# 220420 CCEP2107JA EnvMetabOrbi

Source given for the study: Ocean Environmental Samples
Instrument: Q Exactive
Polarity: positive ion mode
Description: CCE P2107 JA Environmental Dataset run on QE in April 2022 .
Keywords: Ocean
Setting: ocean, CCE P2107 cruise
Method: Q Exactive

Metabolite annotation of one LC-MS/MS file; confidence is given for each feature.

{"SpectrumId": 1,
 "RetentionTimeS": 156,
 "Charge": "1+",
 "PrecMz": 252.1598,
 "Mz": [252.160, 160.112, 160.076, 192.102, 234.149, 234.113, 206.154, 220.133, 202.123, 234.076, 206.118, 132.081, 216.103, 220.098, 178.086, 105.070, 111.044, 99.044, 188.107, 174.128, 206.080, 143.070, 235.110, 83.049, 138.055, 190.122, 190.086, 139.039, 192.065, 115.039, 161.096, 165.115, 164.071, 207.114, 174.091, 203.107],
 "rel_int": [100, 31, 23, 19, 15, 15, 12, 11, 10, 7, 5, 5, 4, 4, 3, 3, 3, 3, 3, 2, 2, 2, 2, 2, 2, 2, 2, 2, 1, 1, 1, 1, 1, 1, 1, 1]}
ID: Likely formula C14H21NO3 ([M+H]+, ion C14H22NO3+). Estimated probability 0.90.
Assigned peaks: 83.049 C5H7O+; 99.044 C5H7O2+; 105.070 C8H9+; 111.044 C6H7O2+; 115.039 C5H7O3+; 132.081 C9H10N+; 138.055 C7H8NO2+; 139.039 C7H7O3+; 143.070 C7H11O3+; 160.112 C11H14N+; 161.096 C11H13O+; 164.071 C9H10NO2+; 174.091 C11H12NO+; 174.128 C12H16N+; 178.086 C10H12NO2+; 188.107 C12H14NO+; 190.086 C11H12NO2+; 190.122 C12H16NO+; 192.102 C11H14NO2+; 202.123 C13H16NO+; 203.107 C13H15O2+; 206.118 C12H16NO2+; 206.154 C13H20NO+; 220.133 C13H18NO2+; 234.149 C14H20NO2+; 252.160 precursor

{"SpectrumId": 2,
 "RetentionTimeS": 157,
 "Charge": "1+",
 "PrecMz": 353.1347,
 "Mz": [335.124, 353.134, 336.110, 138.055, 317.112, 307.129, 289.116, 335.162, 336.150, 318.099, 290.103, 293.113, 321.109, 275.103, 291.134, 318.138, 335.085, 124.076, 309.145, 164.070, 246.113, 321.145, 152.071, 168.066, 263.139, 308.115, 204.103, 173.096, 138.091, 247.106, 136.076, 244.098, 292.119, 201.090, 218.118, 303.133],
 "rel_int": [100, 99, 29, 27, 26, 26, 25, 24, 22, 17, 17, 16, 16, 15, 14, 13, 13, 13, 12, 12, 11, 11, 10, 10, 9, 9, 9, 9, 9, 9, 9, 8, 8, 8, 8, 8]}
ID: Composition C16H21N2O7+; not identified further. Estimated probability 0.99.
Assigned peaks: 124.076 C7H10NO+; 136.076 C8H10NO+; 138.055 C7H8NO2+; 138.091 C8H12NO+; 152.071 C8H10NO2+; 164.070 C9H10NO2+; 168.066 C8H10NO3+; 173.096 C12H13O+; 204.103 C12H14NO2+; 218.118 C13H16NO2+; 244.098 C14H14NO3+; 246.113 C14H16NO3+; 263.139 C14H19N2O3+; 275.103 C14H15N2O4+; 289.116 C12H19NO7+•; 290.103 C15H16NO5+; 291.134 C15H19N2O4+; 292.119 C15H18NO5+; 293.113 C14H17N2O5+; 307.129 C15H19N2O5+; 309.145 C15H21N2O5+; 321.109 C15H17N2O6+; 335.124 C16H19N2O6+; 353.134 precursor

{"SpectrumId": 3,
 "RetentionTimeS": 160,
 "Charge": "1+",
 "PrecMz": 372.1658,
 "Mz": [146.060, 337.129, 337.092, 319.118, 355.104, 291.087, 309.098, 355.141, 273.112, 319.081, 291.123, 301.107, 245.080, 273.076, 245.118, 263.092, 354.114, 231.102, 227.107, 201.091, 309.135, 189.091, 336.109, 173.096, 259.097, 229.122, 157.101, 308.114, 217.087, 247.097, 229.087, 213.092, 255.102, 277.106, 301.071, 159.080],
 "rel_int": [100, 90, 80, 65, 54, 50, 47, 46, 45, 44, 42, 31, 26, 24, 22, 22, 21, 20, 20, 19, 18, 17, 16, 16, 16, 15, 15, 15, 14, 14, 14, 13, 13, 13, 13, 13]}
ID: Composition C17H26NO8+; not identified further. Estimated probability 0.99.
Assigned peaks: 157.101 C12H13+; 159.080 C11H11O+; 173.096 C12H13O+; 189.091 C12H13O2+; 201.091 C13H13O2+; 213.092 C14H13O2+; 227.107 C15H15O2+; 229.087 C14H13O3+; 229.122 C15H17O2+; 231.102 C14H15O3+; 245.080 C14H13O4+; 245.118 C15H17O3+; 247.097 C14H15O4+; 255.102 C16H15O3+; 259.097 C15H15O4+; 263.092 C14H15O5+; 273.076 C15H13O5+; 273.112 C16H17O4+; 291.087 C15H15O6+; 291.123 C16H19O5+; 301.107 C17H17O5+; 308.114 C15H18NO6+; 309.098 C15H17O7+; 319.118 C17H19O6+; 337.129 C17H21O7+

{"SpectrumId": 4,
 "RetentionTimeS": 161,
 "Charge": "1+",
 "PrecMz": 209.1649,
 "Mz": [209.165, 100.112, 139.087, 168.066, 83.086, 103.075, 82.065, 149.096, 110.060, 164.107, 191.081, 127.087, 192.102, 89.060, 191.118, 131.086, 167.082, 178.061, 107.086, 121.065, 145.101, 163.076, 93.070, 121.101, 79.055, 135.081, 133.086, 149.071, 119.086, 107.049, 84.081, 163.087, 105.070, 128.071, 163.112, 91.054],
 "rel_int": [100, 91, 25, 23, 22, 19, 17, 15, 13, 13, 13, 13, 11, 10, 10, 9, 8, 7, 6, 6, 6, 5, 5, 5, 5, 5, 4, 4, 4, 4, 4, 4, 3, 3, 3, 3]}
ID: Composition C12H21N2O+; not identified further. Estimated probability 0.91.
Assigned peaks: 79.055 C6H7+; 82.065 C5H8N+; 83.086 C6H11+; 84.081 C5H10N+; 93.070 C7H9+; 100.112 C6H14N+; 107.049 C7H7O+; 107.086 C8H11+; 110.060 C6H8NO+; 119.086 C9H11+; 121.065 C8H9O+; 127.087 C6H11N2O+; 131.086 C10H11+; 135.081 C9H11O+; 139.087 C7H11N2O+; 149.096 C10H13O+; 164.107 C10H14NO+; 209.165 precursor

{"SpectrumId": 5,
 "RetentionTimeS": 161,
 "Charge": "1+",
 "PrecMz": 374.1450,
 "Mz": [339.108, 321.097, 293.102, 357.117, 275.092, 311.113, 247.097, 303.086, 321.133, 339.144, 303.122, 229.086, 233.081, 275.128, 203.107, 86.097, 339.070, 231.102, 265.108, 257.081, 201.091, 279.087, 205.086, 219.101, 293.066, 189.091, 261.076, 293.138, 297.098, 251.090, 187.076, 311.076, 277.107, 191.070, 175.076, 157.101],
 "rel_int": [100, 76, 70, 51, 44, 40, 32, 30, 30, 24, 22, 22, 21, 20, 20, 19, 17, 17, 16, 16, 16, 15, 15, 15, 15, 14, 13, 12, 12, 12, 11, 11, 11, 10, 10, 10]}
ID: Likely formula C16H20O9 ([M+NH4]+, ion C16H24NO9+). Estimated probability 0.99.
Assigned peaks: 157.101 C12H13+; 175.076 C11H11O2+; 187.076 C12H11O2+; 189.091 C12H13O2+; 191.070 C11H11O3+; 201.091 C13H13O2+; 203.107 C13H15O2+; 205.086 C12H13O3+; 219.101 C13H15O3+; 229.086 C14H13O3+; 231.102 C14H15O3+; 233.081 C13H13O4+; 247.097 C14H15O4+; 257.081 C15H13O4+; 261.076 C14H13O5+; 265.108 C14H17O5+; 275.092 C15H15O5+; 277.107 C15H17O5+; 279.087 C14H15O6+; 293.066 C14H13O7+; 293.102 C15H17O6+; 297.098 C14H17O7+; 303.086 C16H15O6+; 311.076 C14H15O8+; 311.113 C15H19O7+; 321.097 C16H17O7+; 339.108 C16H19O8+

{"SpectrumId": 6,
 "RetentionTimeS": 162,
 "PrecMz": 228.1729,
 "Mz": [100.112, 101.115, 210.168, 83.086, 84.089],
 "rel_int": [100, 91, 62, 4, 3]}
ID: Unassigned.

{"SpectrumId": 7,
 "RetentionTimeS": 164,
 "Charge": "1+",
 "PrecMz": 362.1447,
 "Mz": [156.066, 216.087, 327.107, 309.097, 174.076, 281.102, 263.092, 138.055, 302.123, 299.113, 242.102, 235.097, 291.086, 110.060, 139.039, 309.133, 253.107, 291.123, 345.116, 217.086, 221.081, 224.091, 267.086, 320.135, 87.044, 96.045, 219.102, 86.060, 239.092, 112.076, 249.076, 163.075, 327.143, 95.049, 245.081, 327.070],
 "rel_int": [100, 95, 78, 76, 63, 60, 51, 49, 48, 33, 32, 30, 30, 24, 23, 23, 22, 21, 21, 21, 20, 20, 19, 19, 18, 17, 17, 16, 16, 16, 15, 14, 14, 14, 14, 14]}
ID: Composition C15H24NO9+; not identified further. Estimated probability 0.97.
Assigned peaks: 86.060 C4H8NO+; 87.044 C4H7O2+; 95.049 C6H7O+; 96.045 C5H6NO+; 110.060 C6H8NO+; 112.076 C6H10NO+; 138.055 C7H8NO2+; 139.039 C7H7O3+; 156.066 C7H10NO3+; 163.075 C10H11O2+; 174.076 C7H12NO4+; 216.087 C9H14NO5+; 217.086 C13H13O3+; 219.102 C13H15O3+; 221.081 C12H13O4+; 224.091 C11H14NO4+; 235.097 C13H15O4+; 239.092 C12H15O5+; 242.102 C11H16NO5+; 245.081 C14H13O4+; 249.076 C13H13O5+; 253.107 C13H17O5+; 263.092 C14H15O5+; 267.086 C13H15O6+; 281.102 C14H17O6+; 291.086 C15H15O6+; 299.113 C14H19O7+; 302.123 C13H20NO7+; 309.097 C15H17O7+; 320.135 C13H22NO8+; 327.107 C15H19O8+

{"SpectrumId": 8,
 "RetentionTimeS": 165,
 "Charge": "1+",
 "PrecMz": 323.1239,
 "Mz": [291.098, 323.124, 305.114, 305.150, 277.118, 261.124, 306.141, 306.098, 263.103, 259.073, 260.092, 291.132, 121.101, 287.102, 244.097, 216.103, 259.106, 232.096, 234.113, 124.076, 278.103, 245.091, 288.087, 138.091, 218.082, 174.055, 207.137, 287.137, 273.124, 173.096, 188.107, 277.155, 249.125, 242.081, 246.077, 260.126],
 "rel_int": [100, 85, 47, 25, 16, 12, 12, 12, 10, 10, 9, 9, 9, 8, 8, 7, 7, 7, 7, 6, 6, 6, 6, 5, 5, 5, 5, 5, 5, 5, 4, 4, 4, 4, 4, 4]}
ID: Best ion formula, uncertain: C15H19N2O6+. Estimated probability 0.53.
Assigned peaks: 124.076 C7H10NO+; 138.091 C8H12NO+; 173.096 C12H13O+; 174.055 C10H8NO2+; 188.107 C12H14NO+; 207.137 C13H19O2+; 216.103 C13H14NO2+; 218.082 C12H12NO3+; 232.096 C13H14NO3+; 234.113 C13H16NO3+; 244.097 C14H14NO3+; 249.125 C13H17N2O3+; 260.092 C14H14NO4+; 261.124 C14H17N2O3+; 263.103 C13H15N2O4+; 277.118 C14H17N2O4+; 278.103 C14H16NO5+; 288.087 C15H14NO5+; 291.098 C14H15N2O5+; 305.114 C15H17N2O5+; 306.098 C15H16NO6+; 323.124 precursor

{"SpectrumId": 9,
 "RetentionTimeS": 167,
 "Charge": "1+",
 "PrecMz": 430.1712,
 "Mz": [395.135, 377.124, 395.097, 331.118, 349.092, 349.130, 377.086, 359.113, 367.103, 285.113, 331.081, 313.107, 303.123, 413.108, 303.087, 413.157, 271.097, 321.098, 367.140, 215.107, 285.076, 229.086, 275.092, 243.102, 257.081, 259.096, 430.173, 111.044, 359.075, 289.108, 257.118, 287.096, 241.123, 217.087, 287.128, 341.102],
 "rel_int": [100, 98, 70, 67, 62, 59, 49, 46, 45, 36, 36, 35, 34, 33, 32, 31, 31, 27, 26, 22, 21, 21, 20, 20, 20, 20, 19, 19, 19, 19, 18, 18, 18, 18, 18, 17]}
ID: Likely formula C19H24O10 ([M+NH4]+, ion C19H28NO10+). Estimated probability 0.98.
Assigned peaks: 111.044 C6H7O2+; 215.107 C14H15O2+; 217.087 C13H13O3+; 229.086 C14H13O3+; 241.123 C16H17O2+; 257.118 C16H17O3+; 271.097 C16H15O4+; 285.076 C16H13O5+; 285.113 C17H17O4+; 287.128 C17H19O4+; 289.108 C16H17O5+; 303.087 C16H15O6+; 303.123 C17H19O5+; 313.107 C18H17O5+; 321.098 C16H17O7+; 331.081 C17H15O7+; 331.118 C18H19O6+; 341.102 C19H17O6+; 349.092 C17H17O8+; 359.113 C19H19O7+; 367.103 C17H19O9+; 377.124 C19H21O8+; 395.135 C19H23O9+; 430.173 precursor

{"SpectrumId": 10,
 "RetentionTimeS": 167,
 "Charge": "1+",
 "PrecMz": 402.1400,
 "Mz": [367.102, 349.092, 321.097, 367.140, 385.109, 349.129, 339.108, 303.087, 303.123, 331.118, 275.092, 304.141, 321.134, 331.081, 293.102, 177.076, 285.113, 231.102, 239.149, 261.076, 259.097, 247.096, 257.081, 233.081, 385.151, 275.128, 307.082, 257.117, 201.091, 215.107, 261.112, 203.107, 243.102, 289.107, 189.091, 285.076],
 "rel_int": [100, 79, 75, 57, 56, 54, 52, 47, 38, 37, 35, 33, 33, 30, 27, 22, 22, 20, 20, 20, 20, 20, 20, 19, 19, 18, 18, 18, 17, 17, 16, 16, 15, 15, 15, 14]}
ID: Likely formula C17H20O10 ([M+NH4]+, ion C17H24NO10+). Estimated probability 0.97.
Assigned peaks: 177.076 C7H13O5+; 189.091 C12H13O2+; 201.091 C13H13O2+; 203.107 C13H15O2+; 215.107 C14H15O2+; 231.102 C14H15O3+; 233.081 C13H13O4+; 243.102 C15H15O3+; 247.096 C14H15O4+; 257.081 C15H13O4+; 257.117 C16H17O3+; 259.097 C15H15O4+; 261.076 C14H13O5+; 261.112 C15H17O4+; 275.092 C15H15O5+; 275.128 C16H19O4+; 285.076 C16H13O5+; 289.107 C16H17O5+; 293.102 C15H17O6+; 303.087 C16H15O6+; 307.082 C15H15O7+; 321.097 C16H17O7+; 331.081 C17H15O7+; 339.108 C16H19O8+; 349.092 C17H17O8+; 367.102 C17H19O9+

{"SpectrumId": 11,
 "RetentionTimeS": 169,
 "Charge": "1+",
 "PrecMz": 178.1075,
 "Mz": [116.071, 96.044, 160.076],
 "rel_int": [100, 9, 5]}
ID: Composition C7H16NO4+; not identified further. Estimated probability 1.00.
Assigned peaks: 96.044 C5H6NO+; 116.071 C5H10NO2+

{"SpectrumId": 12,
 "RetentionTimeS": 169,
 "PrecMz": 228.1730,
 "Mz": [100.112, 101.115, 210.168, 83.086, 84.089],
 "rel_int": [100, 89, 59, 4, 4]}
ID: Not annotated.

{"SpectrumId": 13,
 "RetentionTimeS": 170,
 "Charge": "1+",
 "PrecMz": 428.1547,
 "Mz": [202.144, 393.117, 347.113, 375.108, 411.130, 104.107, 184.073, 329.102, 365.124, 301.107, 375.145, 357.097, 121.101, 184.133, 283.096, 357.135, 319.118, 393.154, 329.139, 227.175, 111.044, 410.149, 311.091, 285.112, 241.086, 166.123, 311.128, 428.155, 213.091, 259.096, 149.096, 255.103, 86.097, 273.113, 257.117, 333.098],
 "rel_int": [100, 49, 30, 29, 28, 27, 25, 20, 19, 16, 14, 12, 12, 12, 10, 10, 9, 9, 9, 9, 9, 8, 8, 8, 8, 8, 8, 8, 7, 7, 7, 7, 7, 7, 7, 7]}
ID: Composition C19H26NO10+; not identified further. Estimated probability 0.97.
Assigned peaks: 111.044 C6H7O2+; 149.096 C10H13O+; 166.123 C10H16NO+; 184.073 C9H12O4+•; 184.133 C10H18NO2+; 202.144 C10H20NO3+; 213.091 C14H13O2+; 255.103 C16H15O3+; 257.117 C16H17O3+; 259.096 C15H15O4+; 273.113 C16H17O4+; 283.096 C17H15O4+; 285.112 C17H17O4+; 301.107 C17H17O5+; 311.091 C18H15O5+; 319.118 C17H19O6+; 329.102 C18H17O6+; 333.098 C17H17O7+; 347.113 C18H19O7+; 357.097 C19H17O7+; 365.124 C18H21O8+; 375.108 C19H19O8+; 428.155 precursor

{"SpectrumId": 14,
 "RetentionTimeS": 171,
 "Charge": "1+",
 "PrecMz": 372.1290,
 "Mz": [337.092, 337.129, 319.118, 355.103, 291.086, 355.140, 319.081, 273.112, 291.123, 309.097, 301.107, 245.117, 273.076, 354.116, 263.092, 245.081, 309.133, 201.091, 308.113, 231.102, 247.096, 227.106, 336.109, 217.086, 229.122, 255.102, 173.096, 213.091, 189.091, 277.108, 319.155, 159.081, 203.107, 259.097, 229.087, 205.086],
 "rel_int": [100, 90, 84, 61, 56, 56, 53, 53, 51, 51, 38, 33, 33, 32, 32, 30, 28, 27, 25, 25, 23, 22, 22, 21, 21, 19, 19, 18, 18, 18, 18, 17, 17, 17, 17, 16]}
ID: Composition C16H22NO9+; not identified further. Estimated probability 1.00.
Assigned peaks: 159.081 C11H11O+; 173.096 C12H13O+; 189.091 C12H13O2+; 201.091 C13H13O2+; 203.107 C13H15O2+; 205.086 C12H13O3+; 213.091 C14H13O2+; 217.086 C13H13O3+; 227.106 C15H15O2+; 229.087 C14H13O3+; 229.122 C15H17O2+; 231.102 C14H15O3+; 245.081 C14H13O4+; 245.117 C15H17O3+; 247.096 C14H15O4+; 259.097 C15H15O4+; 263.092 C14H15O5+; 273.076 C15H13O5+; 277.108 C15H17O5+; 291.086 C15H15O6+; 308.113 C15H18NO6+; 309.097 C15H17O7+; 319.081 C16H15O7+; 336.109 C16H18NO7+; 337.092 C16H17O8+; 355.103 C16H19O9+

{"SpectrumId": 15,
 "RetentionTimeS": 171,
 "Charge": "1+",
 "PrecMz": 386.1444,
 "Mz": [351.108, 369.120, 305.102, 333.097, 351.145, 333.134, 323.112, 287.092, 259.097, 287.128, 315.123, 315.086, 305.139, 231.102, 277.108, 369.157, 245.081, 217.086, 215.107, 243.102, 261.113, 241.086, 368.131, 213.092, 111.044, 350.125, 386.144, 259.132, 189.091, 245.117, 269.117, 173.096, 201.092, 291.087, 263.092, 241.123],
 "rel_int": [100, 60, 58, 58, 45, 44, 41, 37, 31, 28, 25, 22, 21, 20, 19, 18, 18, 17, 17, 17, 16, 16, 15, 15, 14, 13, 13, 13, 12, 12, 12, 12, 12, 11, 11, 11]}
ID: Likely formula C17H20O9 ([M+NH4]+, ion C17H24NO9+). Estimated probability 0.95.
Assigned peaks: 111.044 C6H7O2+; 173.096 C12H13O+; 189.091 C12H13O2+; 201.092 C13H13O2+; 213.092 C14H13O2+; 215.107 C14H15O2+; 217.086 C13H13O3+; 231.102 C14H15O3+; 241.086 C15H13O3+; 241.123 C16H17O2+; 243.102 C15H15O3+; 245.081 C14H13O4+; 245.117 C15H17O3+; 259.097 C15H15O4+; 259.132 C16H19O3+; 261.113 C15H17O4+; 263.092 C14H15O5+; 277.108 C15H17O5+; 287.092 C16H15O5+; 291.087 C15H15O6+; 305.102 C16H17O6+; 315.086 C17H15O6+; 323.112 C16H19O7+; 333.097 C17H17O7+; 351.108 C17H19O8+; 386.144 precursor

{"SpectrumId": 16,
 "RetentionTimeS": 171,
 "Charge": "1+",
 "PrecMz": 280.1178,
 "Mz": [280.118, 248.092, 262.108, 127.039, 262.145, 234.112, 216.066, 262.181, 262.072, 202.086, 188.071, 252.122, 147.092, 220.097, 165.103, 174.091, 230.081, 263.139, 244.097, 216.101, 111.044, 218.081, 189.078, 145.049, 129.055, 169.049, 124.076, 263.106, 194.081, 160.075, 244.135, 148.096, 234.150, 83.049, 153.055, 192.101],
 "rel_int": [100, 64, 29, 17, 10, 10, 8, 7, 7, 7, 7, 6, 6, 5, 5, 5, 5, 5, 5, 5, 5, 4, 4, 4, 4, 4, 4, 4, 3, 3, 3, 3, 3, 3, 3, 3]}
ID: Composition C14H18NO5+; not identified further. Estimated probability 1.00.
Assigned peaks: 83.049 C5H7O+; 111.044 C6H7O2+; 124.076 C7H10NO+; 127.039 C6H7O3+; 129.055 C6H9O3+; 145.049 C6H9O4+; 153.055 C8H9O3+; 169.049 C8H9O4+; 174.091 C11H12NO+; 188.071 C11H10NO2+; 192.101 C11H14NO2+; 194.081 C10H12NO3+; 202.086 C12H12NO2+; 216.066 C12H10NO3+; 218.081 C12H12NO3+; 220.097 C12H14NO3+; 230.081 C13H12NO3+; 244.097 C14H14NO3+; 248.092 C13H14NO4+; 262.108 C14H16NO4+; 280.118 precursor

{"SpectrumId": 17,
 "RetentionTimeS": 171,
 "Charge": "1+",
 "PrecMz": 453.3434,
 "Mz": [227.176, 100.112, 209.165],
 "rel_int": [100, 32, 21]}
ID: Composition C24H45N4O4+; not identified further. Estimated probability 0.91.
Assigned peaks: 100.112 C6H14N+; 209.165 C12H21N2O+; 227.176 C12H23N2O2+

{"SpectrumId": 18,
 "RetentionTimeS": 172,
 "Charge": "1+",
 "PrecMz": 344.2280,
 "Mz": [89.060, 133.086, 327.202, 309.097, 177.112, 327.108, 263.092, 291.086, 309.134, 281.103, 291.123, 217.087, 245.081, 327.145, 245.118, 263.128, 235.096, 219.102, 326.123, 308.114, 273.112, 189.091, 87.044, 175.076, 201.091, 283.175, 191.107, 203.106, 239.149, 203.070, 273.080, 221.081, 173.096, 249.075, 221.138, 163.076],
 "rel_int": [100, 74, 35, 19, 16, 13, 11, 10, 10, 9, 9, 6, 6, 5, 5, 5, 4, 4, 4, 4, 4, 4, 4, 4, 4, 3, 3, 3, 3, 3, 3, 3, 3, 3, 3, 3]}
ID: [M+NH4]+ of C14H30O8: heptaethylene glycol, OCCOCCOCCOCCOCCOCCOCCO, or an isomer much like it. Estimated probability 0.90.
Assigned peaks: 89.060 C4H9O2+; 177.112 C8H17O4+; 327.202 C14H31O8+
Ranked candidates for C14H30O8 [M+NH4]+: heptaethylene glycol, OCCOCCOCCOCCOCCOCCOCCO (0.15); none of these (0.85)
